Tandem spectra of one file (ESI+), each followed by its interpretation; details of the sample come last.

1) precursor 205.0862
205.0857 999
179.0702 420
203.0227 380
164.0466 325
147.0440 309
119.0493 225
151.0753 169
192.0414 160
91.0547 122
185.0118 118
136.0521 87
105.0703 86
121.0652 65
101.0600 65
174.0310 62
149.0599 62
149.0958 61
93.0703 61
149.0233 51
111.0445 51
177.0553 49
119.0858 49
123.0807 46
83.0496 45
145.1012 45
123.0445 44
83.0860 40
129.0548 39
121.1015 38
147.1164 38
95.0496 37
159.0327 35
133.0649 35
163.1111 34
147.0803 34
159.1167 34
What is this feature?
The ion is C12H13O3+. Estimated probability 1.00. Observed at 237 s.
Assigned peaks: 205.0857 C12H13O3+ (precursor) | 179.0702 C10H11O3+ loss of C2H2 | 177.0553 C10H9O3+ loss of C2H4 | 164.0466 C9H8O3+• | 151.0753 C9H11O2+ loss of C3H2O | 149.0958 C10H13O+ loss of C2O2 | 149.0599 C9H9O2+ loss of C3H4O | 149.0233 C8H5O3+ loss of C4H8 | 147.0803 C10H11O+ loss of C2H2O2 | 147.0440 C9H7O2+ loss of C3H6O | 136.0521 C8H8O2+• | 133.0649 C9H9O+ loss of C3H4O2 | 129.0548 C6H9O3+ loss of C6H4 | 123.0807 C8H11O+ loss of C4H2O2 | 123.0445 C7H7O2+ loss of C5H6O | 121.1015 C9H13+ loss of C3O3 | 121.0652 C8H9O+ loss of C4H4O2 | 119.0858 C9H11+ loss of C3H2O3 | 119.0493 C8H7O+ loss of C4H6O2 | 111.0445 C6H7O2+ loss of C6H6O | 105.0703 C8H9+ loss of C4H4O3 | 101.0600 C5H9O2+ loss of C7H4O | 95.0496 C6H7O+ loss of C6H6O2 | 93.0703 C7H9+ loss of C5H4O3 | 91.0547 C7H7+ loss of C5H6O3 | 83.0496 C5H7O+ loss of C7H6O2

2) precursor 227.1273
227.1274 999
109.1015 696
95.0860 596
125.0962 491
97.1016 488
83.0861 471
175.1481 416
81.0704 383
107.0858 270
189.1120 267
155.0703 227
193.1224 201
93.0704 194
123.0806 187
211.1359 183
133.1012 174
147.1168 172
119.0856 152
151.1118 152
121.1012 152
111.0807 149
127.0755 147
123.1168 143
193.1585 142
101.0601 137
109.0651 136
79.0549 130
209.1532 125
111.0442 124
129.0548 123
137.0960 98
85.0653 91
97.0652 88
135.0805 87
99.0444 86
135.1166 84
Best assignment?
The ion is C12H19O4+. May be an in-source fragment. Estimated probability 0.99. Observed at 246 s.
Assigned peaks: 227.1274 C12H19O4+ (precursor) | 189.1120 C9H17O4+ loss of C3H2 | 155.0703 C8H11O3+ loss of C4H8O | 151.1118 C10H15O+ loss of C2H4O3 | 147.1168 C11H15+ loss of CH4O4 | 137.0960 C9H13O+ loss of C3H6O3 | 135.1166 C10H15+ loss of C2H4O4 | 135.0805 C9H11O+ loss of C3H8O3 | 129.0548 C6H9O3+ loss of C6H10O | 127.0755 C7H11O2+ loss of C5H8O2 | 125.0962 C8H13O+ loss of C4H6O3 | 123.1168 C9H15+ loss of C3H4O4 | 123.0806 C8H11O+ loss of C4H8O3 | 121.1012 C9H13+ loss of C3H6O4 | 119.0856 C9H11+ loss of C3H8O4 | 111.0807 C7H11O+ loss of C5H8O3 | 111.0442 C6H7O2+ loss of C6H12O2 | 109.1015 C8H13+ loss of C4H6O4 | 109.0651 C7H9O+ loss of C5H10O3 | 107.0858 C8H11+ loss of C4H8O4 | 101.0601 C5H9O2+ loss of C7H10O2 | 99.0444 C5H7O2+ loss of C7H12O2 | 97.1016 C7H13+ loss of C5H6O4 | 97.0652 C6H9O+ loss of C6H10O3 | 95.0860 C7H11+ loss of C5H8O4 | 93.0704 C7H9+ loss of C5H10O4 | 85.0653 C5H9O+ loss of C7H10O3 | 83.0861 C6H11+ loss of C6H8O4 | 81.0704 C6H9+ loss of C6H10O4 | 79.0549 C6H7+ loss of C6H12O4

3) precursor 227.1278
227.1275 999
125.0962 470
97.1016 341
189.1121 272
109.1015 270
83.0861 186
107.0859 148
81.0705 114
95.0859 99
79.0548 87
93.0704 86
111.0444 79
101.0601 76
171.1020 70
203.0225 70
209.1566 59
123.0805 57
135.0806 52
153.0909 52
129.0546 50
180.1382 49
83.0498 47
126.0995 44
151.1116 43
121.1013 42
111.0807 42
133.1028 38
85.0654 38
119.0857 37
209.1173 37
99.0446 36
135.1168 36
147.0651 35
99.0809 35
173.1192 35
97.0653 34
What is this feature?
The ion is C12H19O4+. May be an in-source fragment. Estimated probability 0.99. Observed at 240 s.
Assigned peaks: 227.1275 C12H19O4+ (precursor) | 209.1173 C12H17O3+ loss of H2O | 189.1121 C9H17O4+ loss of C3H2 | 171.1020 C9H15O3+ loss of C3H4O | 153.0909 C9H13O2+ loss of C3H6O2 | 151.1116 C10H15O+ loss of C2H4O3 | 147.0651 C6H11O4+ loss of C6H8 | 135.1168 C10H15+ loss of C2H4O4 | 135.0806 C9H11O+ loss of C3H8O3 | 129.0546 C6H9O3+ loss of C6H10O | 125.0962 C8H13O+ loss of C4H6O3 | 123.0805 C8H11O+ loss of C4H8O3 | 121.1013 C9H13+ loss of C3H6O4 | 119.0857 C9H11+ loss of C3H8O4 | 111.0807 C7H11O+ loss of C5H8O3 | 111.0444 C6H7O2+ loss of C6H12O2 | 109.1015 C8H13+ loss of C4H6O4 | 107.0859 C8H11+ loss of C4H8O4 | 101.0601 C5H9O2+ loss of C7H10O2 | 99.0809 C6H11O+ loss of C6H8O3 | 99.0446 C5H7O2+ loss of C7H12O2 | 97.1016 C7H13+ loss of C5H6O4 | 97.0653 C6H9O+ loss of C6H10O3 | 95.0859 C7H11+ loss of C5H8O4 | 93.0704 C7H9+ loss of C5H10O4 | 85.0654 C5H9O+ loss of C7H10O3 | 83.0861 C6H11+ loss of C6H8O4 | 83.0498 C5H7O+ loss of C7H12O3 | 81.0705 C6H9+ loss of C6H10O4 | 79.0548 C6H7+ loss of C6H12O4

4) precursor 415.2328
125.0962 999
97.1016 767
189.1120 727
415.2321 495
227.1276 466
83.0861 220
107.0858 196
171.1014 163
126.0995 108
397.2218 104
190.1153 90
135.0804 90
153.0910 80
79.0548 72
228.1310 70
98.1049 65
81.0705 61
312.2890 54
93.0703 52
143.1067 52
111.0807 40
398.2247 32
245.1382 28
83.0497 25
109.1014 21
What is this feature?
The ion is C21H35O8+. Estimated probability 0.94. Observed at 244 s.
Assigned peaks: 415.2321 C21H35O8+ (precursor) | 397.2218 C21H33O7+ loss of H2O | 227.1276 C12H19O4+ loss of C9H16O4 | 189.1120 C9H17O4+ | 171.1014 C9H15O3+ | 153.0910 C9H13O2+ | 143.1067 C8H15O2+ | 135.0804 C9H11O+ | 125.0962 C8H13O+ | 107.0858 C8H11+ | 97.1016 C7H13+ | 93.0703 C7H9+ | 83.0861 C6H11+ | 81.0705 C6H9+ | 79.0548 C6H7+

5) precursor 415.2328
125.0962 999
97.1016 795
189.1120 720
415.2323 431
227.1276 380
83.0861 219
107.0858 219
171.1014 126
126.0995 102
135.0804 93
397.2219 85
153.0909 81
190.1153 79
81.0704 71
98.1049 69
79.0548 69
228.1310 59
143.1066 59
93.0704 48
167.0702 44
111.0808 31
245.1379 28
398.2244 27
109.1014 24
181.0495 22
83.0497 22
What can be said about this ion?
The ion is C21H35O8+. Estimated probability 0.94. Observed at 238 s.
Assigned peaks: 415.2323 C21H35O8+ (precursor) | 397.2219 C21H33O7+ loss of H2O | 227.1276 C12H19O4+ loss of C9H16O4 | 189.1120 C9H17O4+ | 171.1014 C9H15O3+ | 167.0702 C9H11O3+ | 153.0909 C9H13O2+ | 143.1066 C8H15O2+ | 135.0804 C9H11O+ | 125.0962 C8H13O+ | 107.0858 C8H11+ | 97.1016 C7H13+ | 93.0704 C7H9+ | 83.0861 C6H11+ | 81.0704 C6H9+ | 79.0548 C6H7+

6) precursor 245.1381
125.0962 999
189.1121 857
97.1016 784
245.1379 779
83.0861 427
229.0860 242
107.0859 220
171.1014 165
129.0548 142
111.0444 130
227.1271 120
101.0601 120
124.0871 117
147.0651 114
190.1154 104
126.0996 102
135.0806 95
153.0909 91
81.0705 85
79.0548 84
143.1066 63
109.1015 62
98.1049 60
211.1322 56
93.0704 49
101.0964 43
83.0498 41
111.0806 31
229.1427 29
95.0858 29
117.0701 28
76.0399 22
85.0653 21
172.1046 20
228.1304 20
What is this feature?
The ion is C12H21O5+. May be an in-source fragment. Estimated probability 0.99. Observed at 238 s.
Assigned peaks: 245.1379 C12H21O5+ (precursor) | 227.1271 C12H19O4+ loss of H2O | 189.1121 C9H17O4+ loss of C3H4O | 171.1014 C9H15O3+ loss of C3H6O2 | 153.0909 C9H13O2+ loss of C3H8O3 | 147.0651 C6H11O4+ loss of C6H10O | 143.1066 C8H15O2+ loss of C4H6O3 | 135.0806 C9H11O+ loss of C3H10O4 | 129.0548 C6H9O3+ loss of C6H12O2 | 125.0962 C8H13O+ loss of C4H8O4 | 111.0444 C6H7O2+ loss of C6H14O3 | 109.1015 C8H13+ loss of C4H8O5 | 107.0859 C8H11+ loss of C4H10O5 | 101.0964 C6H13O+ loss of C6H8O4 | 101.0601 C5H9O2+ loss of C7H12O3 | 97.1016 C7H13+ loss of C5H8O5 | 93.0704 C7H9+ loss of C5H12O5 | 83.0861 C6H11+ loss of C6H10O5 | 83.0498 C5H7O+ loss of C7H14O4 | 81.0705 C6H9+ loss of C6H12O5 | 79.0548 C6H7+ loss of C6H14O5

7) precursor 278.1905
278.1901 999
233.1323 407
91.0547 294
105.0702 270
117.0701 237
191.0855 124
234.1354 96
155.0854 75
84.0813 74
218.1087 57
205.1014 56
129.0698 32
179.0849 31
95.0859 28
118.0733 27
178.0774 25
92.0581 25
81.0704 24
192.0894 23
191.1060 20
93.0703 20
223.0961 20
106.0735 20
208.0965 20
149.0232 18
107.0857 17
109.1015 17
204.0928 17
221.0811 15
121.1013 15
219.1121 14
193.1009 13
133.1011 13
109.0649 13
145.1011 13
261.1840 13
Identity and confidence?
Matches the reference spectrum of Amitriptyline. Formula C20H23N, ion [M+H]+, structure CN(C)CCC=C1c2ccccc2CCc2ccccc21. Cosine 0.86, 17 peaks. Observed at 235 s.
Assigned peaks: 278.1901 C20H24N+ (precursor) | 233.1323 C18H17+ loss of C2H7N | 218.1087 C17H14+• | 205.1014 C16H13+ loss of C4H11N | 193.1009 C15H13+ loss of C5H11N | 191.0855 C15H11+ loss of C5H13N | 179.0849 C14H11+ loss of C6H13N | 155.0854 C12H11+ loss of C8H13N | 129.0698 C10H9+ loss of C10H15N | 117.0701 C9H9+ loss of C11H15N | 105.0702 C8H9+ loss of C12H15N | 91.0547 C7H7+ benzyl/tropylium | 84.0813 C5H10N+ loss of C15H14

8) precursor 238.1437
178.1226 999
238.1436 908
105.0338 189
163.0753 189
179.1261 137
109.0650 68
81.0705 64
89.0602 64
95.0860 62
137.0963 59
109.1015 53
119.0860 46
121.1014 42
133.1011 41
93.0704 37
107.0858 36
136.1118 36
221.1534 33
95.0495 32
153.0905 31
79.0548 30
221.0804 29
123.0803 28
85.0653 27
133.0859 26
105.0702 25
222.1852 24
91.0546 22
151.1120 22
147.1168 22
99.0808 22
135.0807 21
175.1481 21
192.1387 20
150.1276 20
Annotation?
The ion is C13H20NO3+. Estimated probability 1.00. Observed at 250 s.
Assigned peaks: 238.1436 C13H20NO3+ (precursor) | 178.1226 C11H16NO+ loss of C2H4O2 | 163.0753 C10H11O2+ loss of C3H9NO | 137.0963 C9H13O+ loss of C4H7NO2 | 121.1014 C9H13+ loss of C4H7NO3 | 119.0860 C9H11+ loss of C4H9NO3 | 109.1015 C8H13+ loss of C5H7NO3 | 109.0650 C7H9O+ loss of C6H11NO2 | 105.0338 C7H5O+ loss of C6H15NO2 | 95.0860 C7H11+ loss of C6H9NO3 | 81.0705 C6H9+ loss of C7H11NO3

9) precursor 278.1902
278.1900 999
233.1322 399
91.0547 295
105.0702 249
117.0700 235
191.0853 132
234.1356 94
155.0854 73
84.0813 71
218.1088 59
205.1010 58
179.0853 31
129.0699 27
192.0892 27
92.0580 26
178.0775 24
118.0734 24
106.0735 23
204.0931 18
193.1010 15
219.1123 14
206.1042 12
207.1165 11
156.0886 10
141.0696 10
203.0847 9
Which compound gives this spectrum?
C20H23N, seen as [M+H]+. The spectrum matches Amitriptyline, C(CCN(C)C)=C1c2ccccc2CCc2ccccc21 (MSI level 2). No standard was run, so an isomer is possible. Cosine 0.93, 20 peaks. Observed at 230 s.
Assigned peaks: 278.1900 C20H24N+ (precursor) | 233.1322 C18H17+ loss of C2H7N | 218.1088 C17H14+• | 207.1165 C16H15+ loss of C4H9N | 205.1010 C16H13+ loss of C4H11N | 193.1010 C15H13+ loss of C5H11N | 191.0853 C15H11+ loss of C5H13N | 179.0853 C14H11+ loss of C6H13N | 155.0854 C12H11+ loss of C8H13N | 141.0696 C11H9+ loss of C9H15N | 129.0699 C10H9+ loss of C10H15N | 117.0700 C9H9+ loss of C11H15N | 105.0702 C8H9+ loss of C12H15N | 91.0547 C7H7+ benzyl/tropylium | 84.0813 C5H10N+ loss of C15H14

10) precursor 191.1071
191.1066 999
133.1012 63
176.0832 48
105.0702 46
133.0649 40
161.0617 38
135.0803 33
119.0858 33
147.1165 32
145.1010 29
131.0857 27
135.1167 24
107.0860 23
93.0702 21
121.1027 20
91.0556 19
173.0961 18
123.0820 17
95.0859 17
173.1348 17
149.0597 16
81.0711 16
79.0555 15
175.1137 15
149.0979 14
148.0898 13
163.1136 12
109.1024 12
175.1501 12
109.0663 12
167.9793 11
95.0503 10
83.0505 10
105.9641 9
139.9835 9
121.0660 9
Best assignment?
The ion is C12H15O2+. Estimated probability 1.00. Observed at 258 s.
Assigned peaks: 191.1066 C12H15O2+ (precursor) | 176.0832 C11H12O2+• | 173.0961 C12H13O+ loss of H2O | 149.0597 C9H9O2+ loss of C3H6 | 147.1165 C11H15+ loss of CO2 | 145.1010 C11H13+ loss of CH2O2 | 135.1167 C10H15+ loss of C2O2 | 135.0803 C9H11O+ loss of C3H4O | 133.0649 C9H9O+ loss of C3H6O | 131.0857 C10H11+ loss of C2H4O2 | 121.0660 C8H9O+ loss of C4H6O | 119.0858 C9H11+ loss of C3H4O2 | 107.0860 C8H11+ loss of C4H4O2 | 105.0702 C8H9+ loss of C4H6O2 | 95.0859 C7H11+ loss of C5H4O2 | 95.0503 C6H7O+ loss of C6H8O | 93.0702 C7H9+ loss of C5H6O2

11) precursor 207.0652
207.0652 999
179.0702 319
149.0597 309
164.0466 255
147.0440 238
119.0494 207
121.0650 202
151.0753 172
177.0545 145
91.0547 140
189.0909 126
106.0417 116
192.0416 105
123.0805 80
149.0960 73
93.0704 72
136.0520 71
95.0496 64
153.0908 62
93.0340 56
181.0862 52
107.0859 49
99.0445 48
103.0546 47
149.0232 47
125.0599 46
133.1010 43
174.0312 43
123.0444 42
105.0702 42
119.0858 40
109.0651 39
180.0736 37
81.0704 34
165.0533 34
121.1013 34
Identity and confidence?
The ion is C11H11O4+. Estimated probability 1.00. Observed at 231 s.
Assigned peaks: 207.0652 C11H11O4+ (precursor) | 192.0416 C10H8O4+• | 179.0702 C10H11O3+ loss of CO | 177.0545 C10H9O3+ loss of CH2O | 174.0312 C10H6O3+• | 164.0466 C9H8O3+• | 151.0753 C9H11O2+ loss of C2O2 | 149.0597 C9H9O2+ loss of C2H2O2 | 149.0232 C8H5O3+ loss of C3H6O | 147.0440 C9H7O2+ loss of C2H4O2 | 136.0520 C8H8O2+• | 125.0599 C7H9O2+ loss of C4H2O2 | 123.0805 C8H11O+ loss of C3O3 | 123.0444 C7H7O2+ loss of C4H4O2 | 121.0650 C8H9O+ loss of C3H2O3 | 119.0858 C9H11+ loss of C2O4 | 119.0494 C8H7O+ loss of C3H4O3 | 109.0651 C7H9O+ loss of C4H2O3 | 107.0859 C8H11+ loss of C3O4 | 106.0417 C7H6O+• | 105.0702 C8H9+ loss of C3H2O4 | 103.0546 C8H7+ loss of C3H4O4 | 99.0445 C5H7O2+ loss of C6H4O2 | 95.0496 C6H7O+ loss of C5H4O3 | 93.0704 C7H9+ loss of C4H2O4 | 93.0340 C6H5O+ loss of C5H6O3 | 91.0547 C7H7+ loss of C4H4O4

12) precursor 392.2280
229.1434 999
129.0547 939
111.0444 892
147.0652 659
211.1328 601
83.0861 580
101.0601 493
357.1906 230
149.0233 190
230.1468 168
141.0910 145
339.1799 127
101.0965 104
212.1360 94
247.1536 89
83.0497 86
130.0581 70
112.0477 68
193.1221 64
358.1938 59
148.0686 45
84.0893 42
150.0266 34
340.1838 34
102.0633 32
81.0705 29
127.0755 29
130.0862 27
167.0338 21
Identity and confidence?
Ion C18H34NO8+, likely [M+NH4]+ of C18H30O8; structure open. Estimated probability 1.00. Observed at 236 s.
Assigned peaks: 357.1906 C18H29O7+ loss of H2O + NH3 | 339.1799 C18H27O6+ loss of 2 H2O + NH3 | 247.1536 C12H23O5+ loss of C6H11NO3 | 229.1434 C12H21O4+ loss of C6H13NO4 | 211.1328 C12H19O3+ loss of C6H15NO5 | 193.1221 C12H17O2+ loss of C6H17NO6 | 149.0233 C8H5O3+ | 147.0652 C6H11O4+ | 141.0910 C8H13O2+ | 129.0547 C6H9O3+ | 111.0444 C6H7O2+ | 101.0965 C6H13O+ | 101.0601 C5H9O2+ | 83.0861 C6H11+ | 83.0497 C5H7O+
Ranked candidates for C18H30O8 [M+NH4]+: 6-[6-(5-carboxypentanoyloxy)hexoxy]-6-oxohexanoic acid, O=C(O)CCCCC(=O)OCCCCCCOC(=O)CCCCC(=O)O: 16% | 6-[4-(5-carboxypentanoyloxy)hexoxy]-6-oxohexanoic acid, CCC(CCCOC(=O)CCCCC(=O)O)OC(=O)CCCCC(=O)O: 4% | CC(CCCOC(=O)CCCCC(=O)O)COC(=O)CCCCC(=O)O: 4% | 6-[5-(5-carboxypentanoyloxy)hexoxy]-6-oxohexanoic acid, CC(CCCCOC(=O)CCCCC(=O)O)OC(=O)CCCCC(=O)O: 4% | CC(CCOC(=O)CCCCC(=O)O)CCOC(=O)CCCCC(=O)O: 3% | something else: 69%

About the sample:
Source given for the study: environmental samples
MS platform: Q Exactive
Study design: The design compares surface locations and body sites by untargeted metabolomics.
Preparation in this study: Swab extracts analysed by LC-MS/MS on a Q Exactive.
Material: car surface swab
Study: MS Human habitat Group 3
